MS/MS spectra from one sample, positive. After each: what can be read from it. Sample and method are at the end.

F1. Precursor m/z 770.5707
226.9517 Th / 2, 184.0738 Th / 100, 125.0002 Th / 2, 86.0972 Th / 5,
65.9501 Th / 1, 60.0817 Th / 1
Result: Assigned ions: 184.0738 C5H15NO4P+, 86.0972 C5H12N+. Composition C43H81NO8P+; not identified further. Likely class: Glycerophospholipids. RT 9.6 min. CE 27.5.

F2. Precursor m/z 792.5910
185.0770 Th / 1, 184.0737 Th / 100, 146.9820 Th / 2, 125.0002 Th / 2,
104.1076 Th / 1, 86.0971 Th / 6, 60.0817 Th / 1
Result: ether phosphatidylcholine; PC O-38:6; C46H82NO7P; [M+H]+. RT 9.7 min. CE 27.5.

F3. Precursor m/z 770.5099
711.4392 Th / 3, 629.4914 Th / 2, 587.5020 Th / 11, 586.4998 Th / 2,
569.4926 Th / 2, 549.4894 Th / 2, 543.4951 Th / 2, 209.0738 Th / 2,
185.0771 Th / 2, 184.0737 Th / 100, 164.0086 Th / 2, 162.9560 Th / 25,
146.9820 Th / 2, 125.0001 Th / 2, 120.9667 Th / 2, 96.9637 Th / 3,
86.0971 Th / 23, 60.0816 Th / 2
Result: Composition C43H74NNaO7P+; not identified further. This ion alone may not settle the call. RT 9.8 min. CE 27.5.

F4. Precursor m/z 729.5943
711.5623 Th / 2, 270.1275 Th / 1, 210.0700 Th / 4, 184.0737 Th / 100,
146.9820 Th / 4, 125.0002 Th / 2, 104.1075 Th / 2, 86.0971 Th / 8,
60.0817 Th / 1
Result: Lipid SM 36:2;O2 (C41H81N2O6P, [M+H]+); chains and positions are not fixed. RT 9.9 min. CE 27.5.

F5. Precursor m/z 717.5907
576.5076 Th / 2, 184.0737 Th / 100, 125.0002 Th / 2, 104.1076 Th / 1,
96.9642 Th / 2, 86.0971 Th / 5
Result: sphingomyelin; SM 35:1;O2; C40H81N2O6P; [M+H]+. RT 10.1 min. CE 27.5.

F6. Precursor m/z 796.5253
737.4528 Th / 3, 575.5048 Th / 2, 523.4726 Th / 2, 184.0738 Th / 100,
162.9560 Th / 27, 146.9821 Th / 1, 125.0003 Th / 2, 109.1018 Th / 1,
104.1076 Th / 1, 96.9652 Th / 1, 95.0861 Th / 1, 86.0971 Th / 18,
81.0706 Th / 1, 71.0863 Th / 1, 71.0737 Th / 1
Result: Lipid PC 34:2 (C42H80NO8P, [M+K]+); chains and positions are not fixed. This ion alone may not settle the call. RT 10.2 min. CE 27.5.

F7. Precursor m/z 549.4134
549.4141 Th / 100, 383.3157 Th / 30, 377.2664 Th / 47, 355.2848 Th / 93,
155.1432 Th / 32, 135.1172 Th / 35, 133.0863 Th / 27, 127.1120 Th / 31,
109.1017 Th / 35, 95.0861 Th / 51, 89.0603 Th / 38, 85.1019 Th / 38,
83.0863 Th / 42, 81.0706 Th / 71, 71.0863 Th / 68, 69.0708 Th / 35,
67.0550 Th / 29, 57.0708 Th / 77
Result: Ion formula probably C31H58NaO6+. RT 10.2 min. CE 27.5.

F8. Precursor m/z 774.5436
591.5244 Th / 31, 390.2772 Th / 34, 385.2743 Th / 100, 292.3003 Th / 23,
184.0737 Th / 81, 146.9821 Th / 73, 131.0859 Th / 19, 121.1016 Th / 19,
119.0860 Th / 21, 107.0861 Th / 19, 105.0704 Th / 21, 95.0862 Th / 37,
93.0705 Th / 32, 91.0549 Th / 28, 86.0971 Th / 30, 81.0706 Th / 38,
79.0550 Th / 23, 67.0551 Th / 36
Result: Fragment formulas: 385.2743 C25H37O3+, 184.0737 C5H15NO4P+. Composition C45H77NO7P+; not identified further. Likely class: Glycerophospholipids. RT 10.3 min. CE 27.5.

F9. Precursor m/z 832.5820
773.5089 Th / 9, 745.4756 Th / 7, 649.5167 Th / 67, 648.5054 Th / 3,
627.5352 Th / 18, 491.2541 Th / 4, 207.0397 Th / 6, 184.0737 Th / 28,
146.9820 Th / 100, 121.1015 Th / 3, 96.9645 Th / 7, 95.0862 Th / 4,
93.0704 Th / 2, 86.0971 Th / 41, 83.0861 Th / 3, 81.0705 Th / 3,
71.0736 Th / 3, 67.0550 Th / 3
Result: Ion C46H84NNaO8P+, likely [M+Na]+ of C46H84NO8P; structure open. Likely class: Glycerophospholipids. RT 10.3 min. CE 27.5.

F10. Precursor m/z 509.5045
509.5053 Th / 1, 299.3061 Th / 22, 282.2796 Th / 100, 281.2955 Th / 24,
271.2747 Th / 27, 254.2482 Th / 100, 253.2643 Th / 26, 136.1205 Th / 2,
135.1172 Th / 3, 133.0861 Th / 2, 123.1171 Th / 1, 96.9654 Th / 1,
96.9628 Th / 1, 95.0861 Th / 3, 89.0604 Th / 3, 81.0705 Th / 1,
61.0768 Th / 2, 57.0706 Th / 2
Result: Ion C32H65N2O2+, likely [M+H]+ of C32H64N2O2; structure open. Likely class: Fatty Acyls. RT 10.4 min. CE 27.5.
Structure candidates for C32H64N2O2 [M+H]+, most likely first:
- N-[2-(tetradecanoylamino)ethyl]hexadecanamide, CCCCCCCCCCCCCCCC(=O)NCCNC(=O)CCCCCCCCCCCCC: 0.50
- none of these: 0.50

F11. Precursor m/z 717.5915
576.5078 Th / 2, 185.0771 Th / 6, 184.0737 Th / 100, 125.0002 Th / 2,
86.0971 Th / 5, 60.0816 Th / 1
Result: Ion C40H82N2O6P+, likely [M+H]+ of C40H81N2O6P; structure open. Likely class: Sphingolipids. RT 10.5 min. CE 27.5.

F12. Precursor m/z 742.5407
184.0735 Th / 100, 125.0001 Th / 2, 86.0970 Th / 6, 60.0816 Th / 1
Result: Ion C41H77NO8P+, likely [M+H]+ of C41H76NO8P; structure open. RT 10.6 min. CE 27.5.

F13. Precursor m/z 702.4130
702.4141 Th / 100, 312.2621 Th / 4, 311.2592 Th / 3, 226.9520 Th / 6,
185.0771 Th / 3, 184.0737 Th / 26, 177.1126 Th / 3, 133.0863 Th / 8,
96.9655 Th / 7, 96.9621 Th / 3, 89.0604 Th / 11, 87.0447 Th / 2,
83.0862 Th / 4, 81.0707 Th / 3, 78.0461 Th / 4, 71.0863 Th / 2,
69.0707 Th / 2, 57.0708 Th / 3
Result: Precursor ion composition C39H61NO8P+; no structure assigned. RT 10.7 min. CE 27.5.

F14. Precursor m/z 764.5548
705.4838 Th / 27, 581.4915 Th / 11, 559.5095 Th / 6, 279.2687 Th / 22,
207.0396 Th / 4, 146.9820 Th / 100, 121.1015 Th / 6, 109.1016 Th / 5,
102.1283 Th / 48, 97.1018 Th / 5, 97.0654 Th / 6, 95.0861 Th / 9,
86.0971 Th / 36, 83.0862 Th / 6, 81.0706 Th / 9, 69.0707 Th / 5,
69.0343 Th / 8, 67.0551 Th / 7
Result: Composition C42H80NNaO7P+; not identified further. Likely class: Glycerophospholipids. RT 10.8 min. CE 27.5.

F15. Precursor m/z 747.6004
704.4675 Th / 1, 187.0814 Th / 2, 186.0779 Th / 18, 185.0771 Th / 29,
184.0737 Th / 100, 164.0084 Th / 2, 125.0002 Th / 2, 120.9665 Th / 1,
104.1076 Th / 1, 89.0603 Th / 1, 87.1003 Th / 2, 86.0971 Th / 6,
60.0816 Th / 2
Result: Composition C41H84N2O7P+; not identified further. This ion alone may not settle the call. RT 11.0 min. CE 27.5.

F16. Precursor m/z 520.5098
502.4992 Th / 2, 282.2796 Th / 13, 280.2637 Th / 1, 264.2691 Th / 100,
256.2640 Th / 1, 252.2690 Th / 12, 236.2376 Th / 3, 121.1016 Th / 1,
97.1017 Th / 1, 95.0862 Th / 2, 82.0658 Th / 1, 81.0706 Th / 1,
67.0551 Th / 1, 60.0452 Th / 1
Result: Level 3: Cer 18:1;O2/16:0 | C34H67NO3 | [M+H-H2O]+. RT 11.4 min. CE 27.5.

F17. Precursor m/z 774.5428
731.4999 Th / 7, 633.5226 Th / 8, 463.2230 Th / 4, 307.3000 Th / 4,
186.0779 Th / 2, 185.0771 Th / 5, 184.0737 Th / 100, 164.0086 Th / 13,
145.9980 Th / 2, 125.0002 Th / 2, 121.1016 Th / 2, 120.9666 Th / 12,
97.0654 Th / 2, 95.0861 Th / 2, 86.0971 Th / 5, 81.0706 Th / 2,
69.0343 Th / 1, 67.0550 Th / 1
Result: Composition C43H78NNaO7P+; not identified further. Likely class: Glycerophospholipids. This ion alone may not settle the call. RT 12.2 min. CE 27.5.

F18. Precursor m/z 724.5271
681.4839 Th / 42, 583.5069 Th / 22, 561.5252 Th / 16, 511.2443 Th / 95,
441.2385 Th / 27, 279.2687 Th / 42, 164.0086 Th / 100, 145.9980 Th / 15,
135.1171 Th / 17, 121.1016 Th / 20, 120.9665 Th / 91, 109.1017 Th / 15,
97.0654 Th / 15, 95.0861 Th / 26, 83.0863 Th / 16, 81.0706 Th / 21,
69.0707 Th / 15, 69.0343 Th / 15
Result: Ion C39H76NNaO7P+, likely [M+Na]+ of C39H76NO7P; structure open. Likely class: Glycerophospholipids. RT 12.2 min. CE 27.5.

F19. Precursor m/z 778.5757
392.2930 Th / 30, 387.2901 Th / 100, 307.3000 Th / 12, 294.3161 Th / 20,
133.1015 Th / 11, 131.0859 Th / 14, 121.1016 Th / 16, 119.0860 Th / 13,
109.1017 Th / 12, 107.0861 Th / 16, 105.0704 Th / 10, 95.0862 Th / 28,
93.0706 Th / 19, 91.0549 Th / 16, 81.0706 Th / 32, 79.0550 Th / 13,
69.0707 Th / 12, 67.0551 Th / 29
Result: Fragments: 392.2930 C20H43NO4P+, 387.2901 C25H39O3+, 81.0706 C6H9+, 67.0551 C5H7+. Composition C45H81NO7P+; not identified further. Likely class: Glycerophospholipids. RT 12.2 min. CE 27.5.

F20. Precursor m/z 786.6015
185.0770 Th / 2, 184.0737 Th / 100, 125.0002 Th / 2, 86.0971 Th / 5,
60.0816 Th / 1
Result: Lipid: PC 36:2 (C44H84NO8P, [M+H]+). RT 12.5 min. CE 27.5.

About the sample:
Sample origin: Homo sapiens
Instrument: Thermo Q Exactive Orbitrap
Material: adipose tissue
Clinical group: healthy
Extract: acetonitrile phase (polar lipids)
Run details: extraction phase: ACN; sample source: Abdominal WAT; chromatography: Reversed phase; Thermo Accucore C18 (150 x 2.1mm,2.6um)
Dataset: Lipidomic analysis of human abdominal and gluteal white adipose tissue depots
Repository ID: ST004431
